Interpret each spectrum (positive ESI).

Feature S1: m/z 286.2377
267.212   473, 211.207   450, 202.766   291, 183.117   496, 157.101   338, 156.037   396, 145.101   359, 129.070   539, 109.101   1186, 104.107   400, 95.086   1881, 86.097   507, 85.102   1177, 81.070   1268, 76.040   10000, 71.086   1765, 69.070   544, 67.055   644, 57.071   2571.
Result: Putatively Gly-C14:0 (C16H31NO3, [M+H]+): CCCCCCCCCCCCCC(=O)NCC(=O)O Chain, branch and double-bond positions are not determined. Compound class: Carboxylic acids and derivatives. Observed at 394 s.
Peaks:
109.101: C8H13+
95.086: C7H11+
85.102: C6H13+
81.070: C6H9+
76.040: C2H6NO2+
71.086: C5H11+
69.070: C5H9+
67.055: C5H7+
57.071: C4H9+

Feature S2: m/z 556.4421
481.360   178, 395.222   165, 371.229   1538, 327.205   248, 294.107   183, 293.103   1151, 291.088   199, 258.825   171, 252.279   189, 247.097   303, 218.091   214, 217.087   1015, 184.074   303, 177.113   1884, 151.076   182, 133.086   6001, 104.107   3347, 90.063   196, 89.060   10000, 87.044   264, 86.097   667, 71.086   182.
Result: The ion is C28H62NO9+. Likely class: Organooxygen compounds. (p = 1.00). Observed at 418 s.
Peaks:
371.229: C16H35O9+
177.113: C8H17O4+
133.086: C6H13O3+
89.060: C4H9O2+

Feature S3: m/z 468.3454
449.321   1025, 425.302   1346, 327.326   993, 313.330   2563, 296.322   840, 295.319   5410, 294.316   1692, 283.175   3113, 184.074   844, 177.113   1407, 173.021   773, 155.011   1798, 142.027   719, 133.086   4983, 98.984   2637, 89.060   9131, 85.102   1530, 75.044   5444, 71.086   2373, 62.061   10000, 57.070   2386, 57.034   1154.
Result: The ion is C23H51NO6P+. (p = 1.00). Observed at 419 s.
Peaks:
425.302: C21H46O6P+
327.326: C21H43O2+
294.316: C20H40N+
184.074: C5H15NO4P+
173.021: C3H10O6P+
155.011: C3H8O5P+
142.027: C2H9NO4P+
98.984: H4O4P+
85.102: C6H13+
75.044: C3H7O2+
71.086: C5H11+
62.061: C2H8NO+
57.070: C4H9+
57.034: C3H5O+

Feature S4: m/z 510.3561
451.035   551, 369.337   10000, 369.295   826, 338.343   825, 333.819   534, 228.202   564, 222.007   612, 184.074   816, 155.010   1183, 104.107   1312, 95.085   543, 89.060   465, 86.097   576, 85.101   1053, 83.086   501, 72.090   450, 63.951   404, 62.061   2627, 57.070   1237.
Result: The ion is C25H53NO7P+. Likely class: Glycerophospholipids. (p = 1.00). Observed at 448 s.
Peaks:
369.337: C23H45O3+
338.343: C22H44NO+
184.074: C5H15NO4P+
155.010: C3H8O5P+
104.107: C5H14NO+
95.085: C7H11+
86.097: C5H12N+
85.101: C6H13+
83.086: C6H11+
62.061: C2H8NO+
57.070: C4H9+

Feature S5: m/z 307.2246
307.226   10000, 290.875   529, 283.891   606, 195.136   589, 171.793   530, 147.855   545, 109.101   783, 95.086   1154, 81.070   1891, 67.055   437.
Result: The ion is C17H32NaO3+. Another ion of the same compound would help confirm this. (p = 0.95). Observed at 454 s.
Peaks:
307.226: C17H32NaO3+ precursor
195.136: C10H20NaO2+
109.101: C8H13+
95.086: C7H11+
81.070: C6H9+
67.055: C5H7+

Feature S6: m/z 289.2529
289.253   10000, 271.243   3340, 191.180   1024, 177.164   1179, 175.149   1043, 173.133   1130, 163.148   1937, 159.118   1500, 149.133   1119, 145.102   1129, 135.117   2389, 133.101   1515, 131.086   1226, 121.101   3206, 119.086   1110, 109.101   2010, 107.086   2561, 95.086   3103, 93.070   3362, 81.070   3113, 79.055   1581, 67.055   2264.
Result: The ion is C20H33O+. (p = 1.00). Observed at 455 s.
Peaks:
289.253: C20H33O+ precursor
271.243: C20H31+
191.180: C14H23+
177.164: C13H21+
175.149: C13H19+
173.133: C13H17+
163.148: C12H19+
159.118: C12H15+
149.133: C11H17+
145.102: C11H13+
135.117: C10H15+
133.101: C10H13+
131.086: C10H11+
121.101: C9H13+
119.086: C9H11+
109.101: C8H13+
107.086: C8H11+
95.086: C7H11+
93.070: C7H9+
81.070: C6H9+
79.055: C6H7+
67.055: C5H7+

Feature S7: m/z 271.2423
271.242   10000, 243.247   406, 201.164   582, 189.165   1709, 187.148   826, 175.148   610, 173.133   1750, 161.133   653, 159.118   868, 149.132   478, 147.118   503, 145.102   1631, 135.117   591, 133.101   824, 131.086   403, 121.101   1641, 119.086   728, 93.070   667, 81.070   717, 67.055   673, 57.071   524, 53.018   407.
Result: The ion is C20H31+. (p = 1.00). Observed at 455 s.
Peaks:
271.242: C20H31+ precursor
201.164: C15H21+
189.165: C14H21+
187.148: C14H19+
175.148: C13H19+
173.133: C13H17+
161.133: C12H17+
159.118: C12H15+
147.118: C11H15+
145.102: C11H13+
135.117: C10H15+
133.101: C10H13+
131.086: C10H11+
121.101: C9H13+
119.086: C9H11+
93.070: C7H9+
81.070: C6H9+
67.055: C5H7+
57.071: C4H9+

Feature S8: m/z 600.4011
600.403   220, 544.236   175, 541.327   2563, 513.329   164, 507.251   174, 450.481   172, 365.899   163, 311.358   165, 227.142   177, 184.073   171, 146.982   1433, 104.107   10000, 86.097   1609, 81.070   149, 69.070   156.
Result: Lipid LPC 22:1 (C30H60NO7P, [M+Na]+); chains and positions are not fixed. (p = 0.92). Observed at 463 s.
Peaks:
600.403: C30H60NNaO7P+ precursor
541.327: C27H51NaO7P+
146.982: C2H5NaO4P+
104.107: C5H14NO+
86.097: C5H12N+

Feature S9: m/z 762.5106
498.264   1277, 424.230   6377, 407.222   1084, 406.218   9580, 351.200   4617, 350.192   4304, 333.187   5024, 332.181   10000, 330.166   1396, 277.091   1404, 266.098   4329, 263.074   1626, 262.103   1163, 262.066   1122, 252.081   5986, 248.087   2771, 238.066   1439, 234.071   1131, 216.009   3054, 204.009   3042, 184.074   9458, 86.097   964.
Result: The ion is best explained as C43H73NO8P+. Observed at 469 s.
Peaks:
498.264: C25H41NO7P+
406.218: C29H28NO+
351.200: C26H25N+•
350.192: C26H24N+
266.098: C20H12N+
252.081: C19H10N+
184.074: C5H15NO4P+
86.097: C5H12N+

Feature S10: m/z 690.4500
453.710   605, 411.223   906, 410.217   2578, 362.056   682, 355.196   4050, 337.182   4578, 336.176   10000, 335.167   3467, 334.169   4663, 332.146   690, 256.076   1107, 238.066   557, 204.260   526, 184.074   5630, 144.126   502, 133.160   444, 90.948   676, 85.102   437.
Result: Level 4: C39H65NO7P+. Observed at 475 s.
Peaks:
336.176: C25H22N+
334.169: C19H27O3P+•
256.076: C18H10NO+
184.074: C5H15NO4P+

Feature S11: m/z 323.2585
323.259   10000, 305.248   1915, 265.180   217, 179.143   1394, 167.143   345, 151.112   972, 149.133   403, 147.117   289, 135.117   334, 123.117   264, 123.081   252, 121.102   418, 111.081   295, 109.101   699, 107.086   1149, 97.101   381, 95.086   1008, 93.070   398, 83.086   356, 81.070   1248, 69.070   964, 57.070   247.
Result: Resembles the [M+H-H2O]+ spectrum of 8-hydroxy-8-(3-octyloxiran-2-yl)octanoic acid (CCCCCCCCC1OC1C(O)CCCCCCC(=O)O, m/z 297.2424); the precursor differs by +C2H2. (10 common, 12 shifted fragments) Ion formula C20H35O3+. The scaffold is a hypothesis. Observed at 478 s.
Peaks:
323.259: C20H35O3+ precursor
305.248: C20H33O2+
179.143: C12H19O+
167.143: C11H19O+
151.112: C10H15O+
149.133: C11H17+
147.117: C11H15+
135.117: C10H15+
123.117: C9H15+
123.081: C8H11O+
121.102: C9H13+
111.081: C7H11O+
109.101: C8H13+
107.086: C8H11+
97.101: C7H13+
95.086: C7H11+
93.070: C7H9+
83.086: C6H11+
81.070: C6H9+
69.070: C5H9+
57.070: C4H9+

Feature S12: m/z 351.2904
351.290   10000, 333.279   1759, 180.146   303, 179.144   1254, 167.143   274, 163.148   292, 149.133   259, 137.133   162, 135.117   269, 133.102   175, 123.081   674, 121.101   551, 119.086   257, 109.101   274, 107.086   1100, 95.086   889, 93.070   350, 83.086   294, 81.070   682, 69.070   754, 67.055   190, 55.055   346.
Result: The ion is C22H39O3+. (p = 1.00). Observed at 511 s.
Peaks:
351.290: C22H39O3+ precursor
333.279: C22H37O2+
179.144: C12H19O+
167.143: C11H19O+
163.148: C12H19+
149.133: C11H17+
137.133: C10H17+
135.117: C10H15+
133.102: C10H13+
123.081: C8H11O+
121.101: C9H13+
119.086: C9H11+
109.101: C8H13+
107.086: C8H11+
95.086: C7H11+
93.070: C7H9+
83.086: C6H11+
81.070: C6H9+
69.070: C5H9+
67.055: C5H7+
55.055: C4H7+

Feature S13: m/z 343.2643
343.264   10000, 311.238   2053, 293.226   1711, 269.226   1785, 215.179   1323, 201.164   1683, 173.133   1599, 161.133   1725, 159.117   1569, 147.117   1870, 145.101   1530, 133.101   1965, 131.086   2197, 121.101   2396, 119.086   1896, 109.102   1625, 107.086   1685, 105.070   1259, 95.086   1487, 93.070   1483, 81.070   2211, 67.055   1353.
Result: The ion is C23H35O2+. Likely class: Fatty Acyls. (p = 1.00). Observed at 515 s.
Peaks:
343.264: C23H35O2+ precursor
311.238: C22H31O+
293.226: C22H29+
269.226: C20H29+
215.179: C16H23+
201.164: C15H21+
173.133: C13H17+
161.133: C12H17+
159.117: C12H15+
147.117: C11H15+
145.101: C11H13+
133.101: C10H13+
131.086: C10H11+
121.101: C9H13+
119.086: C9H11+
109.102: C8H13+
107.086: C8H11+
105.070: C8H9+
95.086: C7H11+
93.070: C7H9+
81.070: C6H9+
67.055: C5H7+

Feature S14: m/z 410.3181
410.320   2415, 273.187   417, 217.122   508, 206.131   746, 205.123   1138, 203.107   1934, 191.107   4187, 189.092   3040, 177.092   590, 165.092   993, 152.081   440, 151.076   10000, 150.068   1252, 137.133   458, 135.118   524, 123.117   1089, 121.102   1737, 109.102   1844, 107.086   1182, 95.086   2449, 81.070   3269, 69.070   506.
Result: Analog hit: delta-Tocotrienol | CC(C)=CCCC(C)=CCCC(C)=CCCC1(C)CCc2cc(O)cc(C)c2O1 | [M]+ | delta +14.0157 | +CH2. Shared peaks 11, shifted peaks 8. That gives C28H42O2+. Most simply one more CH2 (methylated form or homolog), position undetermined. The formula is firmer than the structure. Observed at 548 s.
Peaks:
410.320: C28H42O2+ precursor
217.122: C14H17O2+
203.107: C13H15O2+
191.107: C12H15O2+
189.092: C12H13O2+
177.092: C11H13O2+
151.076: C9H11O2+
137.133: C10H17+
135.118: C10H15+
123.117: C9H15+
121.102: C9H13+
109.102: C8H13+
107.086: C8H11+
95.086: C7H11+
81.070: C6H9+
69.070: C5H9+

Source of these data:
Species: Mus musculus
Acquired on: Q Exactive
Method: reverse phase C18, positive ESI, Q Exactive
Extract: methanol-water (1:1)
Material: ileum
Data set: ABX 3D Mouse Plates 1-16
